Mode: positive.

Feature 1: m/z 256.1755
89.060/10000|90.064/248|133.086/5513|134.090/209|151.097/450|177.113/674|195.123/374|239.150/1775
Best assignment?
[M+NH4]+ of C10H22O6: pentaethylene glycol, OCCOCCOCCOCCOCCO. Likely class: Organooxygen compounds. Estimated probability 0.91. Observed at 304 s.
Ranked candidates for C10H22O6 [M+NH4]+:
pentaethylene glycol, OCCOCCOCCOCCOCCO, p=0.91
not listed, p=0.09
Fragment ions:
m/z 89.060 C4H9O2+ (*CCOCCO)
m/z 133.086 C6H13O3+ (*CCOCCOCCO)
m/z 151.097 C6H15O4+ (*OCCOCCOCCO)
m/z 177.113 C8H17O4+ (*CCOCCOCCOCCO)
m/z 239.150 C10H23O6+

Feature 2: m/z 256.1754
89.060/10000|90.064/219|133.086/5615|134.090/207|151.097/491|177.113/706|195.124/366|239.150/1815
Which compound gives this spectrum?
[M+NH4]+ of C10H22O6: pentaethylene glycol, OCCOCCOCCOCCOCCO. Likely class: Organooxygen compounds. Estimated probability 0.91. Observed at 307 s.
Ranked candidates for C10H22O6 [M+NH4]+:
pentaethylene glycol, OCCOCCOCCOCCOCCO, p=0.91
not listed, p=0.09
Fragment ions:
m/z 89.060 C4H9O2+ (*CCOCCO)
m/z 133.086 C6H13O3+ (*CCOCCOCCO)
m/z 151.097 C6H15O4+ (*OCCOCCOCCO)
m/z 177.113 C8H17O4+ (*CCOCCOCCOCCO)
m/z 239.150 C10H23O6+

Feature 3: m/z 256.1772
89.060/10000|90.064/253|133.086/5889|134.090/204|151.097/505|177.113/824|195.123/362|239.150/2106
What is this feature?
[M+NH4]+ of C10H22O6: pentaethylene glycol, OCCOCCOCCOCCOCCO. Estimated probability 0.91. Observed at 311 s.
Ranked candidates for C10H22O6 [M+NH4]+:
pentaethylene glycol, OCCOCCOCCOCCOCCO, p=0.91
not listed, p=0.09
Fragment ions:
m/z 89.060 C4H9O2+ (*CCOCCO)
m/z 133.086 C6H13O3+ (*CCOCCOCCO)
m/z 151.097 C6H15O4+ (*OCCOCCOCCO)
m/z 177.113 C8H17O4+ (*CCOCCOCCOCCO)
m/z 239.150 C10H23O6+

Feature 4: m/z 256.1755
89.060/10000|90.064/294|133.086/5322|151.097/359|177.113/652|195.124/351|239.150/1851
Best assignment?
[M+NH4]+ of C10H22O6: pentaethylene glycol, OCCOCCOCCOCCOCCO. Estimated probability 0.91. Observed at 304 s.
Ranked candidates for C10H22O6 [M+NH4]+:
pentaethylene glycol, OCCOCCOCCOCCOCCO, p=0.91
not listed, p=0.09
Fragment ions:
m/z 89.060 C4H9O2+ (*CCOCCO)
m/z 133.086 C6H13O3+ (*CCOCCOCCO)
m/z 177.113 C8H17O4+ (*CCOCCOCCOCCO)
m/z 239.150 C10H23O6+

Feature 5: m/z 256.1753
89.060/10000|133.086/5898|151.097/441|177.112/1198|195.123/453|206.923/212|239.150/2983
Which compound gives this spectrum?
[M+NH4]+ of C10H22O6: pentaethylene glycol, OCCOCCOCCOCCOCCO. Estimated probability 0.91. Observed at 305 s.
Ranked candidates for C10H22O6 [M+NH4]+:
pentaethylene glycol, OCCOCCOCCOCCOCCO, p=0.91
not listed, p=0.09
Fragment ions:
m/z 89.060 C4H9O2+ (*CCOCCO)
m/z 133.086 C6H13O3+ (*CCOCCOCCO)
m/z 151.097 C6H15O4+ (*OCCOCCOCCO)
m/z 195.123 C8H19O5+ (*OCCOCCOCCOCCO)
m/z 239.150 C10H23O6+

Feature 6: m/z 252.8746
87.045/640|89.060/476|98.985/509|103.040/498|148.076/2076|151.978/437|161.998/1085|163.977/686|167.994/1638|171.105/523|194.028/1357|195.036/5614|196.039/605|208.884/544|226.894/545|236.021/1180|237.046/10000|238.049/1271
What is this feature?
No annotation. Observed at 311 s.

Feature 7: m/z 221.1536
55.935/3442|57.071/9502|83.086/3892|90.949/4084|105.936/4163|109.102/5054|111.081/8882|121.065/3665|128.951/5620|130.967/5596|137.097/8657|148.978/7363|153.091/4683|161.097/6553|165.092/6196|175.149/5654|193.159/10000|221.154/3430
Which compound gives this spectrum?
Composition C14H21O2+; not identified further. Estimated probability 1.00. Observed at 309 s.
Fragment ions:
m/z 57.071 C4H9+
m/z 83.086 C6H11+
m/z 109.102 C8H13+
m/z 111.081 C7H11O+
m/z 121.065 C8H9O+
m/z 137.097 C9H13O+
m/z 153.091 C9H13O2+
m/z 161.097 C11H13O+
m/z 165.092 C10H13O2+
m/z 175.149 C13H19+
m/z 193.159 C13H21O+
m/z 221.154 C14H21O2+ (precursor)

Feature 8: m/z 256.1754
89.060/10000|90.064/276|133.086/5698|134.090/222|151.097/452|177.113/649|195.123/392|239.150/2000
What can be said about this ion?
[M+NH4]+ of C10H22O6: pentaethylene glycol, OCCOCCOCCOCCOCCO. Likely class: Organooxygen compounds. Estimated probability 0.91. Observed at 307 s.
Ranked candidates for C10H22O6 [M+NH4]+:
pentaethylene glycol, OCCOCCOCCOCCOCCO, p=0.91
not listed, p=0.09
Fragment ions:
m/z 89.060 C4H9O2+ (*CCOCCO)
m/z 133.086 C6H13O3+ (*CCOCCOCCO)
m/z 151.097 C6H15O4+ (*OCCOCCOCCO)
m/z 177.113 C8H17O4+ (*CCOCCOCCOCCO)
m/z 239.150 C10H23O6+

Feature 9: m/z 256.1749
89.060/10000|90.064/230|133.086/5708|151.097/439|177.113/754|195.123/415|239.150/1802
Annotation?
[M+NH4]+ of C10H22O6: pentaethylene glycol, OCCOCCOCCOCCOCCO. Estimated probability 0.91. Observed at 312 s.
Ranked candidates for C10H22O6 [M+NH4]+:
pentaethylene glycol, OCCOCCOCCOCCOCCO, p=0.91
not listed, p=0.09
Fragment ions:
m/z 89.060 C4H9O2+ (*CCOCCO)
m/z 133.086 C6H13O3+ (*CCOCCOCCO)
m/z 151.097 C6H15O4+ (*OCCOCCOCCO)
m/z 177.113 C8H17O4+ (*CCOCCOCCOCCO)
m/z 239.150 C10H23O6+

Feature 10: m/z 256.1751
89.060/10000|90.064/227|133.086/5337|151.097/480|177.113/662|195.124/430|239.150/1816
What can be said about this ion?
[M+NH4]+ of C10H22O6: pentaethylene glycol, OCCOCCOCCOCCOCCO. Likely class: Organooxygen compounds. Estimated probability 0.91. Observed at 313 s.
Ranked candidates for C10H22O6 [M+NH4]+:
pentaethylene glycol, OCCOCCOCCOCCOCCO, p=0.91
not listed, p=0.09
Fragment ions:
m/z 89.060 C4H9O2+ (*CCOCCO)
m/z 133.086 C6H13O3+ (*CCOCCOCCO)
m/z 151.097 C6H15O4+ (*OCCOCCOCCO)
m/z 177.113 C8H17O4+ (*CCOCCOCCOCCO)
m/z 195.124 C8H19O5+ (*OCCOCCOCCOCCO)
m/z 239.150 C10H23O6+

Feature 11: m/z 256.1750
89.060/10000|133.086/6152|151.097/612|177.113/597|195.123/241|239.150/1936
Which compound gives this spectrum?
[M+NH4]+ of C10H22O6: pentaethylene glycol, OCCOCCOCCOCCOCCO. Estimated probability 0.91. Observed at 306 s.
Ranked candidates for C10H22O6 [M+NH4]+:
pentaethylene glycol, OCCOCCOCCOCCOCCO, p=0.91
not listed, p=0.09
Fragment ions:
m/z 89.060 C4H9O2+ (*CCOCCO)
m/z 133.086 C6H13O3+ (*CCOCCOCCO)
m/z 151.097 C6H15O4+ (*OCCOCCOCCO)
m/z 177.113 C8H17O4+ (*CCOCCOCCOCCO)
m/z 239.150 C10H23O6+

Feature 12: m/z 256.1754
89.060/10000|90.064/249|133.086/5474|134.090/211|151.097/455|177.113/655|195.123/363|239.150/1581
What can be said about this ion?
[M+NH4]+ of C10H22O6: pentaethylene glycol, OCCOCCOCCOCCOCCO. Estimated probability 0.91. Observed at 311 s.
Ranked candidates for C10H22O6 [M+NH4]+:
pentaethylene glycol, OCCOCCOCCOCCOCCO, p=0.91
not listed, p=0.09
Fragment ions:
m/z 89.060 C4H9O2+ (*CCOCCO)
m/z 133.086 C6H13O3+ (*CCOCCOCCO)
m/z 151.097 C6H15O4+ (*OCCOCCOCCO)
m/z 177.113 C8H17O4+ (*CCOCCOCCOCCO)
m/z 239.150 C10H23O6+

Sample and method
Source given for the study: environmental samples
This injection: method: hydroxyl derivatization
Project: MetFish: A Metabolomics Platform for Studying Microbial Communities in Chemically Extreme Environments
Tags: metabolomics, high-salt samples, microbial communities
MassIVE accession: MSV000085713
